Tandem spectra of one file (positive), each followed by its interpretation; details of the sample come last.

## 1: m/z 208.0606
149.060 <24%> <C9H9O2+>
162.055 <100%> <C9H8NO2+>
168.897 <5%>
190.046 <5%>
208.061 <8%> <C10H10NO4+ (precursor)>
Result: Ion C10H10NO4+, likely [M+H]+ of C10H9NO4; structure open. Eluted at 1.5 min.

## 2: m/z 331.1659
50.969 <3%>
73.893 <3%>
84.073 <4%>
94.014 <4%>
224.108 <10%> <C15H14NO+>
239.097 <7%>
239.117 <25%> <C15H15N2O+>
240.102 <5%> <C15H14NO2+>
254.118 <100%> <C16H16NO2+>
268.132 <5%>
271.146 <4%>
282.112 <12%> <C17H16NO3+>
296.128 <9%> <C18H18NO3+>
299.139 <16%> <C17H19N2O3+>
314.139 <7%> <C18H20NO4+>
331.166 <12%> <C18H23N2O4+ (precursor)>
Result: Ion C18H23N2O4+, likely [M+H]+ of C18H22N2O4; structure open. Eluted at 2.4 min.

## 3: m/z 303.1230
143.085 <5%> <C11H11+>
155.086 <7%> <C12H11+>
157.101 <5%> <C12H13+>
159.092 <6%>
181.102 <8%> <C14H13+>
183.116 <9%> <C14H15+>
185.133 <10%> <C14H17+>
187.112 <14%> <C13H15O+>
195.117 <6%> <C15H15+>
201.128 <14%> <C14H17O+>
211.111 <15%> <C15H15O+>
213.128 <11%> <C15H17O+>
215.108 <7%> <C14H15O2+>
229.123 <21%>
239.107 <24%> <C16H15O2+>
257.117 <100%> <C16H17O3+>
275.127 <8%> <C16H19O4+>
303.123 <31%> <C17H19O5+ (precursor)>
Result: Ion formula C17H19O5+; adduct and structure open. Eluted at 2.6 min.

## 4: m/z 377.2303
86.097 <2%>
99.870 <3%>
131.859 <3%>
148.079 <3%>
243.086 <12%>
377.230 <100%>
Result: Unassigned. Eluted at 2.6 min.

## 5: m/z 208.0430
149.060 <11%> <C9H9O2+>
161.047 <7%> <C9H7NO2+•>
190.033 <6%> <C10H8NOS+>
193.019 <12%> <C9H7NO2S+•>
196.918 <3%>
208.043 <100%> <C10H10NO2S+ (precursor)>
Result: Ion formula C10H10NO2S+; adduct and structure open. Eluted at 2.7 min.

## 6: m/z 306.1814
88.919 <3%>
138.091 <13%> <C8H12NO+>
149.071 <15%> <C8H9N2O+>
167.082 <26%> <C8H11N2O2+>
181.097 <8%> <C9H13N2O2+>
246.136 <4%> <C14H18N2O2+•>
260.031 <3%>
260.116 <7%> <C14H16N2O3+•>
289.154 <42%> <C16H21N2O3+>
306.181 <100%> <C16H24N3O3+ (precursor)>
Result: Ion formula probably C16H24N3O3+. Eluted at 2.9 min.

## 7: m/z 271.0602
68.997 <9%> <C3HO2+>
95.086 <7%>
157.102 <5%>
159.117 <5%>
173.060 <5%> <C11H9O2+>
183.044 <5%> <C12H7O2+>
187.039 <7%> <C11H7O3+>
197.059 <7%> <C13H9O2+>
201.054 <20%> <C12H9O3+>
203.070 <9%>
213.164 <5%>
215.070 <8%> <C13H11O3+>
225.055 <5%> <C14H9O3+>
229.050 <23%> <C13H9O4+>
243.066 <14%> <C14H11O4+>
253.049 <6%> <C15H9O4+>
253.195 <21%>
271.060 <100%> <C15H11O5+ (precursor)>
Result: Ion formula C15H11O5+; adduct and structure open. Eluted at 3.0 min.

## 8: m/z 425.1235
70.065 <6%>
111.008 <11%> <C5H3O3+>
123.044 <90%> <C7H7O2+>
127.039 <100%> <C6H7O3+>
135.044 <12%> <C8H7O2+>
139.039 <6%> <C7H7O3+>
147.044 <17%> <C9H7O2+>
163.039 <43%> <C9H7O3+>
163.075 <9%> <C10H11O2+>
167.034 <8%> <C8H7O4+>
189.055 <22%> <C11H9O3+>
243.064 <5%>
255.065 <5%> <C15H11O4+>
271.060 <18%> <C15H11O5+>
273.076 <54%> <C15H13O5+>
285.076 <6%> <C16H13O5+>
289.071 <21%> <C15H13O6+>
299.092 <10%> <C17H15O5+>
Result: Ion formula C23H21O8+; adduct and structure open. Eluted at 3.0 min.

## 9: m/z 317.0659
86.097 <9%>
107.086 <4%>
127.039 <16%> <C6H7O3+>
133.101 <5%>
161.133 <5%>
163.039 <13%> <C9H7O3+>
173.023 <10%>
191.034 <100%> <C10H7O4+>
207.028 <5%> <C10H7O5+>
213.053 <4%>
231.066 <24%> <C13H11O4+>
253.195 <11%>
271.060 <10%> <C15H11O5+>
271.206 <6%>
281.227 <9%>
299.055 <42%> <C16H11O6+>
299.200 <13%>
299.237 <8%>
Result: Ion formula C16H13O7+; adduct and structure open. Eluted at 3.0 min.

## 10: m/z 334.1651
81.070 <3%>
107.049 <31%> <C7H7O+>
122.860 <2%>
133.065 <56%> <C9H9O+>
145.065 <9%> <C10H9O+>
161.060 <5%> <C10H9O2+>
179.070 <3%>
187.075 <22%> <C12H11O2+>
205.087 <13%> <C12H13O3+>
239.107 <4%> <C16H15O2+>
263.107 <23%> <C18H15O2+>
281.117 <100%> <C18H17O3+>
316.237 <4%>
Result: Ion formula C18H24NO5+; adduct and structure open. Eluted at 3.3 min.

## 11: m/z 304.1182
122.060 <4%> <C7H8NO+>
138.091 <5%> <C8H12NO+>
139.039 <3%>
164.071 <11%> <C9H10NO2+>
182.081 <2%>
190.086 <4%>
202.086 <3%>
202.121 <3%>
216.102 <4%> <C13H14NO2+>
230.118 <14%> <C14H16NO2+>
230.137 <2%>
243.102 <2%>
244.096 <3%>
257.128 <2%>
258.112 <100%> <C15H16NO3+>
258.132 <15%>
286.105 <12%>
304.117 <53%> <C16H18NO5+ (precursor)>
Result: Ion C16H18NO5+, likely [M+H]+ of C16H17NO5; structure open. Eluted at 3.4 min.

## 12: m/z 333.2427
107.086 <34%> <C8H11+>
121.101 <13%>
123.117 <15%> <C9H15+>
133.101 <14%>
145.101 <24%> <C11H13+>
147.117 <22%>
157.101 <13%> <C12H13+>
159.117 <20%> <C12H15+>
161.132 <13%> <C12H17+>
171.116 <13%> <C13H15+>
185.132 <12%> <C14H17+>
189.127 <13%> <C13H17O+>
255.113 <13%>
273.023 <12%>
279.210 <29%>
297.222 <45%> <C21H29O+>
315.232 <67%> <C21H31O2+>
333.242 <100%> <C21H33O3+ (precursor)>
Result: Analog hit: aphidicolin | CC1(CO)C(O)CCC2(C)C1CCC1CC3CC12CCC3(O)CO | [M+H-H2O]+ | delta +12.0000 | +C. That gives C21H33O3+. Treat the relationship as a lead only. Eluted at 3.4 min.

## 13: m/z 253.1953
54.912 <6%>
81.070 <9%> <C6H9+>
105.070 <9%> <C8H9+>
107.086 <6%> <C8H11+>
143.087 <7%>
157.101 <9%> <C12H13+>
159.117 <11%> <C12H15+>
171.118 <12%> <C13H15+>
173.132 <8%>
197.132 <17%> <C15H17+>
205.105 <6%>
253.195 <100%> <C19H25+ (precursor)>
Result: Ion formula C19H25+; adduct and structure open. Eluted at 3.4 min.
Chance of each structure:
0.22 Dehydroepiandrosterone, CC12CCC3C(CC=C4CC(O)CCC43C)C1CCC2=O as [M+H-2H2O]+
0.03 Cc1ccc2c(c1)C(O)CC1C2CCC2(C)CCCC12 as [M+H-H2O]+
0.75 not listed

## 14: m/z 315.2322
81.070 <14%> <C6H9+>
85.065 <20%> <C5H9O+>
95.086 <16%> <C7H11+>
105.070 <16%> <C8H9+>
107.085 <19%> <C8H11+>
131.086 <14%> <C10H11+>
133.101 <17%>
145.101 <23%> <C11H13+>
147.117 <22%>
159.117 <25%> <C12H15+>
171.117 <22%> <C13H15+>
173.132 <15%> <C13H17+>
197.133 <15%> <C15H17+>
223.148 <15%>
255.113 <15%>
279.211 <43%> <C21H27+>
297.221 <92%> <C21H29O+>
315.232 <100%> <C21H31O2+ (precursor)>
Result: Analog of pregnenolone (CC(=O)C1CCC2C3CC=C4CC(O)CCC4(C)C3CCC12C); mass difference -2.0157, -H2. So [M+H]+ of C21H30O2. Reads as two fewer hydrogens (one more ring or double bond). The link is tentative. Eluted at 3.5 min.

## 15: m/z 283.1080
55.018 <5%> <C3H3O+>
81.070 <4%>
83.086 <5%>
84.081 <5%>
95.086 <5%>
198.112 <4%>
212.095 <7%>
213.102 <18%> <C13H13N2O+>
215.774 <4%>
222.060 <4%>
226.074 <31%> <C13H10N2O2+•>
227.118 <6%> <C14H15N2O+>
229.097 <12%> <C13H13N2O2+>
240.089 <13%> <C14H12N2O2+•>
241.097 <100%> <C14H13N2O2+>
255.113 <15%> <C15H15N2O2+>
263.229 <4%>
283.109 <36%> <C16H15N2O3+ (precursor)>
Result: Ion formula C16H15N2O3+; adduct and structure open. Another ion of the same compound would help confirm this. Eluted at 3.6 min.

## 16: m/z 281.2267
81.070 <6%> <C6H9+>
95.085 <5%> <C7H11+>
121.101 <4%>
131.085 <5%> <C10H11+>
133.101 <5%>
135.117 <5%>
143.086 <6%> <C11H11+>
157.101 <8%> <C12H13+>
159.117 <6%> <C12H15+>
171.117 <8%> <C13H15+>
173.132 <6%> <C13H17+>
183.116 <4%> <C14H15+>
185.132 <10%> <C14H17+>
197.132 <6%> <C15H17+>
199.148 <17%> <C15H19+>
211.148 <10%> <C16H19+>
225.164 <9%> <C17H21+>
281.226 <100%> <C21H29+ (precursor)>
Result: Ion formula C21H29+; adduct and structure open. Eluted at 3.6 min.

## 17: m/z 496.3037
81.030 <5%>
81.070 <5%> <C6H9+>
86.097 <15%> <C5H12N+>
89.939 <5%>
104.107 <25%> <C5H14NO+>
108.961 <5%>
184.073 <100%> <C5H15NO4P+>
318.186 <6%>
Result: [M+H]+ of PC 15:0, C23H46NO8P. Eluted at 3.7 min.

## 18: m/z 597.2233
91.054 <3%>
93.070 <5%> <C7H9+>
103.054 <3%>
121.065 <100%> <C8H9O+>
187.039 <22%> <C11H7O3+>
230.044 <3%>
251.070 <4%> <C16H11O3+>
295.061 <13%> <C17H11O5+>
323.055 <4%>
460.140 <34%> <C26H22NO7+>
565.968 <3%>
Result: Ion C34H33N2O8+, likely [M+H]+ of C34H32N2O8; structure open. Eluted at 3.8 min.
Chance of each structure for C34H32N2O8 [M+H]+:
0.52 Cannabisin B, O=C(NCCc1ccc(O)cc1)C1=Cc2cc(O)c(O)cc2C(c2ccc(O)c(O)c2)C1C(=O)NCCc1ccc(O)cc1
0.05 O=C(C=C1c2ccc(O)c(O)c2C(c2ccc(O)c(O)c2)C1C(=O)NCCc1ccc(O)cc1)NCCc1ccc(O)cc1
0.04 O=C(C=C1c2cc(O)c(O)cc2C(c2ccc(O)c(O)c2)C1C(=O)NCCc1ccc(O)cc1)NCCc1ccc(O)cc1
0.03 O=C(NCCc1ccc(O)cc1)C1C(=Cc2ccc(O)c(O)c2)C(=O)N(CCc2ccc(O)cc2)C1c1ccc(O)c(O)c1
0.36 not listed

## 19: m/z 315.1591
81.070 <32%> <C6H9+>
95.086 <38%> <C7H11+>
119.086 <29%> <C9H11+>
133.101 <31%>
145.101 <39%> <C11H13+>
149.133 <34%> <C11H17+>
159.117 <34%> <C12H15+>
183.117 <28%> <C14H15+>
223.148 <39%> <C17H19+>
241.159 <37%> <C17H21O+>
241.195 <38%>
251.180 <35%>
259.206 <51%>
269.154 <100%> <C18H21O2+>
269.190 <70%>
279.212 <40%>
287.201 <81%>
297.222 <67%>
Result: Ion formula C19H23O4+; adduct and structure open. Eluted at 3.8 min.
Chance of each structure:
0.08 Gibberellin A4, C=C1CC23CC1CCC2C12CCC(O)C(C)(C(=O)O1)C2C3C(=O)O as [M+H-H2O]+
0.04 2,3-Didehydro-gibberellin A9, C=C1CC23CC1CCC2C12CC=CC(C)(C(=O)O1)C2C3C(=O)O as [M+H]+
0.88 not listed

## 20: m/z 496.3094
98.060 <18%> <C5H8NO+>
108.048 <100%> <C3H10NOS+>
209.132 <6%> <C16H17+>
243.139 <6%> <C16H19O2+>
253.157 <6%>
307.241 <6%>
317.227 <16%> <C24H29+>
335.237 <29%> <C24H31O+>
353.248 <14%> <C24H33O2+>
378.278 <14%> <C26H36NO+>
396.290 <22%> <C26H38NO2+>
414.300 <79%> <C26H40NO3+>
416.352 <10%> <C27H46NO2+>
432.310 <24%> <C26H42NO4+>
442.274 <6%>
460.288 <17%> <C27H42NO3S+>
478.298 <43%> <C27H44NO4S+>
496.309 <41%> <C27H46NO5S+ (precursor)>
Result: Ion formula C27H46NO5S+; adduct and structure open. Eluted at 4.1 min.

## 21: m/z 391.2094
52.041 <3%>
61.913 <3%>
69.033 <4%> <C4H5O+>
124.100 <4%>
139.036 <4%> <C5H8NaO3+>
149.024 <15%> <C8H5O3+>
179.996 <4%>
207.099 <7%> <C10H16NaO3+>
284.062 <4%>
311.197 <6%> <C19H28NaO2+>
355.187 <15%>
373.199 <15%> <C20H30NaO5+>
391.210 <100%> <C20H32NaO6+ (precursor)>
Result: Ion C20H32NaO6+, likely [M+Na]+ of C20H32O6; structure open. Eluted at 4.1 min.

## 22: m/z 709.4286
55.055 <4%>
72.081 <46%> <C4H10N+>
120.081 <41%> <C8H10N+>
171.149 <69%> <C9H19N2O+>
199.144 <100%> <C10H19N2O2+>
219.150 <15%> <C13H19N2O+>
247.144 <15%> <C14H19N2O2+>
253.193 <7%>
298.213 <63%> <C15H28N3O3+>
313.156 <17%>
346.213 <8%> <C19H28N3O3+>
357.314 <4%>
369.287 <8%> <C19H37N4O3+>
397.281 <13%> <C20H37N4O4+>
415.183 <4%>
622.261 <4%>
Result: Ion C38H57N6O7+, likely [M+H]+ of C38H56N6O7; structure open. Eluted at 4.1 min.
Chance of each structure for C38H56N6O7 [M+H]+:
0.22 CC(C)C(N)C(=O)NC(C(=O)NC(C(=O)NC(C(=O)NC(Cc1ccccc1)C(=O)NC(Cc1ccccc1)C(=O)O)C(C)C)C(C)C)C(C)C (in silico)
0.78 not listed

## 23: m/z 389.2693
81.070 <17%>
107.085 <26%> <C8H11+>
135.117 <20%>
145.101 <25%> <C11H13+>
147.117 <22%>
159.117 <31%> <C12H15+>
161.133 <19%> <C12H17+>
169.086 <21%> <C9H13O3+>
199.148 <17%> <C15H19+>
213.164 <21%> <C16H21+>
253.194 <58%> <C19H25+>
255.211 <88%> <C19H27+>
271.206 <18%> <C19H27O+>
273.222 <17%> <C19H29O+>
283.242 <23%> <C21H31+>
353.247 <78%> <C24H33O2+>
371.259 <100%> <C24H35O3+>
389.271 <37%> <C24H37O4+ (precursor)>
Result: Level 3: related to the [M+H-H2O]+ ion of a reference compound, CC(C(O)CC(=O)O)C1CCC2C3C(O)CC4CC(O)CCC4(C)C3CCC12C, with -H2 (-2.0157 Da). Ion formula C24H37O4+. The link is tentative. Eluted at 4.2 min.

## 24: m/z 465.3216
69.070 <12%> <C5H9+>
81.070 <13%> <C6H9+>
101.060 <17%> <C5H9O2+>
111.081 <25%> <C7H11O+>
113.060 <13%> <C6H9O2+>
120.966 <17%>
139.076 <13%> <C8H11O2+>
147.117 <14%>
157.086 <100%> <C8H13O3+>
157.101 <13%> <C12H13+>
159.117 <20%> <C12H15+>
173.132 <14%> <C13H17+>
253.194 <26%>
255.211 <15%> <C19H27+>
269.190 <56%>
271.206 <16%> <C19H27O+>
393.279 <32%> <C27H37O2+>
411.289 <59%> <C27H39O3+>
Result: Ion formula C27H45O6+; adduct and structure open. Eluted at 4.3 min.

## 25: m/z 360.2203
60.045 <92%> <C2H6NO+>
81.070 <53%> <C6H9+>
95.086 <51%> <C7H11+>
109.101 <30%> <C8H13+>
121.101 <26%>
149.096 <21%> <C10H13O+>
187.148 <24%> <C14H19+>
201.164 <28%> <C15H21+>
211.148 <25%> <C16H19+>
223.170 <28%> <C14H23O2+>
229.158 <30%> <C16H21O+>
237.186 <35%> <C15H25O2+>
247.169 <100%> <C16H23O2+>
265.180 <21%> <C16H25O3+>
279.142 <35%> <C16H23O2S+>
325.184 <24%> <C18H29O3S+>
343.193 <45%> <C18H31O4S+>
360.220 <19%> <C18H34NO4S+ (precursor)>
Result: Ion formula probably C18H34NO4S+. Eluted at 4.4 min.

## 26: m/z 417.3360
69.070 <10%> <C5H9+>
81.070 <57%> <C6H9+>
95.085 <17%> <C7H11+>
99.080 <55%>
107.086 <18%> <C8H11+>
109.101 <20%> <C8H13+>
121.101 <13%>
127.112 <25%> <C8H15O+>
145.101 <12%> <C11H13+>
147.117 <18%>
159.117 <14%> <C12H15+>
161.132 <12%> <C12H17+>
255.211 <20%> <C19H27+>
271.206 <23%> <C19H27O+>
273.221 <11%> <C19H29O+>
289.216 <21%> <C19H29O2+>
303.145 <14%>
417.337 <100%> <C27H45O3+ (precursor)>
Result: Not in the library, but it fragments like 24-oxocholesterol (LMST01010133) (CC(C)C(=O)CCC(C)C1CCC2C3CC=C4CC(O)CCC4(C)C3CCC12C) offset by +15.9949 = +O. So [M+H]+ of C27H44O3. The link is tentative. Eluted at 4.4 min.

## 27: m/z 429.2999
81.070 <39%> <C6H9+>
95.086 <41%> <C7H11+>
107.086 <45%> <C8H11+>
119.086 <35%> <C9H11+>
133.101 <42%>
145.101 <40%> <C11H13+>
147.117 <41%>
157.101 <27%> <C12H13+>
159.117 <43%> <C12H15+>
161.133 <25%> <C12H17+>
173.133 <25%> <C13H17+>
187.148 <28%> <C14H19+>
201.164 <29%> <C15H21+>
209.117 <68%>
253.195 <57%>
271.205 <53%>
393.278 <75%> <C27H37O2+>
411.290 <100%> <C27H39O3+>
Result: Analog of 9-acetyl-17-hydroxy-10,14-dimethyl-20-oxahexacyclo[11.9.0.0<2,10>.0<4,9>.0<14, 19>.0<19,21>]docosane (CC(=O)C12CCCCC1CC1C3CC4OC45CC(O)CCC5(C)C3CCC12C); mass difference +42.0106, +C2H2O. Formula C27H40O4, [M+H]+. The link is tentative. Eluted at 4.5 min.

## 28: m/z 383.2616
81.070 <29%> <C6H9+>
95.086 <38%> <C7H11+>
107.086 <25%> <C8H11+>
121.101 <24%>
133.101 <20%>
135.117 <23%>
147.117 <26%>
149.133 <23%> <C11H17+>
161.133 <20%> <C12H17+>
163.148 <23%> <C12H19+>
175.148 <26%> <C13H19+>
187.148 <24%> <C14H19+>
189.164 <34%> <C14H21+>
201.164 <17%> <C15H21+>
283.242 <78%> <C21H31+>
301.253 <27%> <C21H33O+>
365.251 <100%> <C22H37O2S+>
383.261 <69%> <C22H39O3S+ (precursor)>
Result: Ion formula probably C22H39O3S+. Eluted at 4.6 min.

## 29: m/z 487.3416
69.070 <47%> <C5H9+>
81.070 <55%> <C6H9+>
93.070 <48%> <C7H9+>
95.086 <100%> <C7H11+>
105.070 <54%> <C8H9+>
107.086 <87%> <C8H11+>
109.101 <99%> <C8H13+>
119.086 <60%> <C9H11+>
121.101 <81%>
123.117 <60%> <C9H15+>
125.096 <51%> <C8H13O+>
133.102 <52%>
135.080 <50%> <C9H11O+>
145.101 <65%> <C11H13+>
147.116 <86%>
159.116 <62%> <C12H15+>
277.181 <92%> <C17H25O3+>
469.289 <69%>
Result: Ion formula C30H47O5+; adduct and structure open. Eluted at 4.8 min.

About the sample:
Source given for the study: environmental samples
Instrument: Q Exactive
Preparation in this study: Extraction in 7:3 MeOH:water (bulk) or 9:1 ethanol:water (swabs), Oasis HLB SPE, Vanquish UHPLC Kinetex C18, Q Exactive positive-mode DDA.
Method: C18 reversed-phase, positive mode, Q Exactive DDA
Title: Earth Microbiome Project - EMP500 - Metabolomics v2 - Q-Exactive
